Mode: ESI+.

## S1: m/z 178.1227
58.0660; 225 C3H8N+
91.0547; 125 C7H7+ (C4H9NO lost)
98.9848; 78
109.0764; 175
119.0494; 526 C8H7O+ (C3H9N lost)
123.0918; 91
134.0603; 54 C8H8NO+ (C3H8 lost)
136.0760; 87 C8H10NO+ (C3H6 lost)
160.0758; 111
178.1225; 1000 C11H16NO+ (precursor)
-> Ion C11H16NO+, likely [M+H]+ of C11H15NO; structure open. RT = 72 s

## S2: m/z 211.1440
84.9605; 79
102.9707; 82
151.1229; 529 C9H15N2+ (C2H4O2 lost)
167.8300; 78
193.1333; 642 C11H17N2O+ (H2O lost)
194.0789; 96
211.1443; 1000 C11H19N2O2+ (precursor)
-> Ion C11H19N2O2+, likely [M+H]+ of C11H18N2O2; structure open. RT = 60 s

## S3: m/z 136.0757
55.9353; 418
56.9656; 196
80.0501; 483 C5H6N+ (C3H4O lost)
90.9481; 195
91.0549; 1000 C7H7+ (CH3NO lost)
108.0447; 779 C6H6NO+ (C2H4 lost)
109.0650; 293 C7H9O+ (HCN lost)
119.0494; 514 C8H7O+ (NH3 lost)
125.9608; 222
136.0759; 891 C8H10NO+ (precursor)
-> Ion formula C8H10NO+; adduct and structure open. RT = 50 s

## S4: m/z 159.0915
55.9352; 120
60.0451; 63
113.9641; 175
128.9510; 91
130.0651; 154 C9H8N+ (CH3N lost)
131.9745; 115
132.0809; 678 C9H10N+ (HCN lost)
142.0656; 103 C10H8N+ (NH3 lost)
146.9618; 89
159.0917; 1000 C10H11N2+ (precursor)
-> Ion formula C10H11N2+; adduct and structure open. RT = 48 s

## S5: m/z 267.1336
56.0504; 103 C3H6N+
72.0814; 121 C4H10N+
74.0607; 1000 C3H8NO+
120.0811; 389 C8H10N+ phenylalanine immonium
137.0597; 127 C8H9O2+
166.0863; 508 C9H12NO2+
167.0818; 93
221.1287; 88 C12H17N2O2+ (CH2O2 lost)
250.1431; 143
267.1350; 189 C13H19N2O4+ (precursor)
-> H-Thr-Phe-OH, C13H18N2O4, [M+H]+, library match (level 2). SMILES CC(O)C(N)C(=O)NC(Cc1ccccc1)C(=O)O. RT = 55 s

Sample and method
Source: Rattus norvegicus
Acquired on: Q Exactive
Run details: method: C18 reverse phase, positive mode, Q Exactive; material: feces; extract: methanol-water methanol-water (1:1); strain: Sprague Dawley; time: time point 4; sleep: sleep deprivation; latitude and longitude as deposited: 42.06 N, 87.67 W; treatment: control diet
Study: ONR Primary - Stool and Plasma
